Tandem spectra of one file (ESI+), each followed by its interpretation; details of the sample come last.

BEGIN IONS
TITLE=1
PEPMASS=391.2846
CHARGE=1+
79.056 61
91.055 66 C7H7+
93.069 117 C7H9+
107.085 219 C8H11+
121.100 104 C9H13+
149.133 999 C11H17+
150.137 132
159.116 81 C12H15+
161.134 61
199.146 44
269.171 44
327.265 137
329.198 50
337.255 59
355.263 242 C24H35O2+ (loss of 2 H2O)
373.273 211 C24H37O3+ (loss of H2O)
389.228 47
389.271 140
END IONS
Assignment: Likely formula C24H38O4 ([M+H]+, ion C24H39O4+). Likely class: Steroids and steroid derivatives. Observed at 3.4 min.
Structure candidates for C24H38O4 [M+H]+, most likely first: 0.20 12-Ketolithocholic acid, CC(CCC(=O)O)C1CCC2C3CCC4CC(O)CCC4(C)C3CC(=O)C12C | 0.06 3beta-Hydroxy-11-oxo-5beta-cholan-24-oic Acid, CC(CCC(=O)O)C1CCC2C3CCC4CC(O)CCC4(C)C3C(=O)CC12C | 0.06 3a,7k-chenodeoxy-cholic-acid, CC(CCC(=O)O)C1CCC2C3C(=O)CC4CC(O)CCC4(C)C3CCC12C | 0.03 7beta-Hydroxy-12-oxo-5beta-cholan-24-oic Acid, CC(CCC(=O)O)C1CCC2C3C(O)CC4CCCCC4(C)C3CC(=O)C12C | 0.65 other

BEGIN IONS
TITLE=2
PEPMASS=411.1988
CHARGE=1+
79.053 31 C6H7+
93.070 30 C7H9+
95.087 24
107.086 37
121.102 37 C9H13+
149.132 217 C11H17+
175.146 25
269.172 21 C13H26NaO4+
271.227 26 C16H31O3+
291.154 40
329.193 28 C15H30NaO6+ (loss of C4H2O2)
349.200 20
351.178 267 C17H28NaO6+ (loss of C2H4O2)
352.178 61
353.186 20
394.292 33
409.220 96
411.199 999 C19H32NaO8+ (precursor)
END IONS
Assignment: Likely formula C19H32O8 ([M+Na]+, ion C19H32NaO8+). Likely class: Carboxylic acids and derivatives. Observed at 3.4 min.

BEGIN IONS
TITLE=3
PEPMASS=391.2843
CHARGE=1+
79.054 90 C6H7+
93.070 149 C7H9+
107.085 258 C8H11+
121.101 223 C9H13+
133.101 114 C10H13+
145.101 100 C11H13+
147.116 108 C11H15+
149.132 999 C11H17+
150.136 187
161.133 118
199.146 88
309.257 226 C23H33+ (loss of CH6O4)
327.271 86
337.249 179
355.264 595 C24H35O2+ (loss of 2 H2O)
356.263 87
373.271 420
389.272 182
END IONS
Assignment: Likely formula C24H38O4 ([M+H]+, ion C24H39O4+). Likely class: Steroids and steroid derivatives. Observed at 3.4 min.
Structure candidates for C24H38O4 [M+H]+, most likely first: 0.20 12-Ketolithocholic acid, CC(CCC(=O)O)C1CCC2C3CCC4CC(O)CCC4(C)C3CC(=O)C12C | 0.06 3beta-Hydroxy-11-oxo-5beta-cholan-24-oic Acid, CC(CCC(=O)O)C1CCC2C3CCC4CC(O)CCC4(C)C3C(=O)CC12C | 0.06 3a,7k-chenodeoxy-cholic-acid, CC(CCC(=O)O)C1CCC2C3C(=O)CC4CC(O)CCC4(C)C3CCC12C | 0.03 7beta-Hydroxy-12-oxo-5beta-cholan-24-oic Acid, CC(CCC(=O)O)C1CCC2C3C(O)CC4CCCCC4(C)C3CC(=O)C12C | 0.65 other

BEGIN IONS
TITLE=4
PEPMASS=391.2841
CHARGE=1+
107.086 76 C8H11+
121.100 74 C9H13+
145.100 182
147.116 81 C11H15+
149.132 357 C11H17+
215.181 83
227.179 61 C17H23+
309.257 617 C23H33+ (loss of CH6O4)
310.262 107
319.242 66 C24H31+ (loss of H8O4)
327.269 92 C23H35O+ (loss of CH2O2 + H2O)
337.251 224 C24H33O+ (loss of 3 H2O)
338.256 98
355.264 999 C24H35O2+ (loss of 2 H2O)
356.265 195
373.273 635 C24H37O3+ (loss of H2O)
374.279 123
391.282 76 C24H39O4+ (precursor)
END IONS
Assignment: 12-Ketolithocholic acid, C24H38O4, [M+H]+, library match (level 2). SMILES CC(CCC(=O)O)C1CCC2C3CCC4CC(O)CCC4(C)C3CC(=O)C12C No standard was run, so an isomer is possible. Observed at 3.5 min.

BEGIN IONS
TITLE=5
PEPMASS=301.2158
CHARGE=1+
81.071 365 C6H9+
91.054 732 C7H7+
105.069 288 C8H9+
107.086 215 C8H11+
117.068 482
128.062 190 C10H8+•
129.070 369 C10H9+
130.073 278
131.085 610 C10H11+
143.086 349 C11H11+
145.103 342
157.105 164
171.114 221
185.096 265 C13H13O+
265.199 186
270.243 166
299.156 184
301.214 999 C20H29O2+ (precursor)
END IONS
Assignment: Ion formula C20H29O2+; adduct and structure open. Observed at 3.5 min.
Structure candidates for C20H28O2 [M+H]+, most likely first: 0.21 Etynodiol, C#CC1(O)CCC2C3CCC4=CC(O)CCC4C3CCC21C | 0.10 Norgesterone, C=CC1(O)CCC2C3CCC4=C(CCC(=O)C4)C3CCC21C | 0.69 other

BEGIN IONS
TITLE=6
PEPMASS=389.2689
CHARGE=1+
119.086 69 C9H11+
145.101 135 C11H13+
147.116 203 C11H15+
157.102 44 C12H13+
159.117 66 C12H15+
197.132 48 C15H17+
199.146 73
211.149 43 C16H19+
213.164 60 C16H21+
307.241 65 C23H31+ (loss of CH6O4)
325.252 727 C23H33O+ (loss of CH2O2 + H2O)
326.256 132
335.236 76 C24H31O+ (loss of 3 H2O)
353.247 302 C24H33O2+ (loss of 2 H2O)
354.251 68
355.261 39
371.258 999 C24H35O3+ (loss of H2O)
372.261 229
END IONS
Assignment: Ion formula C24H37O4+; adduct and structure open. Likely class: Steroids and steroid derivatives. Observed at 3.5 min.

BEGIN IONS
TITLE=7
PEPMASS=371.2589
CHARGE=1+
105.070 85 C8H9+
119.085 95 C9H11+
133.102 76
143.085 86 C11H11+
145.101 322 C11H13+
147.116 538 C11H15+
159.116 124 C12H15+
161.132 110 C12H17+
165.129 71
185.134 86
199.148 126 C15H19+
213.161 124
307.241 145 C23H31+ (loss of CH2O2 + H2O)
325.252 999 C23H33O+ (loss of CH2O2)
326.257 205
335.240 130
353.248 313 C24H33O2+ (loss of H2O)
371.258 780 C24H35O3+ (precursor)
END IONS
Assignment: Ion formula C24H35O3+; adduct and structure open. Likely class: Steroids and steroid derivatives. Observed at 3.5 min.

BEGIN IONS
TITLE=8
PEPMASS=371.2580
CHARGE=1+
95.085 90 C7H11+
105.070 89 C8H9+
119.085 93 C9H11+
133.102 86
145.101 149 C11H13+
147.117 586 C11H15+
157.101 99 C12H13+
197.132 123 C15H17+
199.148 180 C15H19+
211.151 108
213.164 114 C16H21+
307.242 150 C23H31+ (loss of CH2O2 + H2O)
325.252 999 C23H33O+ (loss of CH2O2)
326.257 96
335.240 104
353.249 276 C24H33O2+ (loss of H2O)
354.250 82
371.258 743 C24H35O3+ (precursor)
END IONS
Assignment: Ion formula C24H35O3+; adduct and structure open. Likely class: Steroids and steroid derivatives. Observed at 3.5 min.

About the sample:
Species: Homo sapiens
MS platform: maXis
Study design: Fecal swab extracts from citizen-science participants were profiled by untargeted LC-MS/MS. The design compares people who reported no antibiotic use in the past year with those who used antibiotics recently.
Method: RP C18 LC-MS/MS positive, maXis qTOF
Extract: 90% ethanol
Material: feces (swab extract)
Dataset: AMG 500 antibiotics 09222016
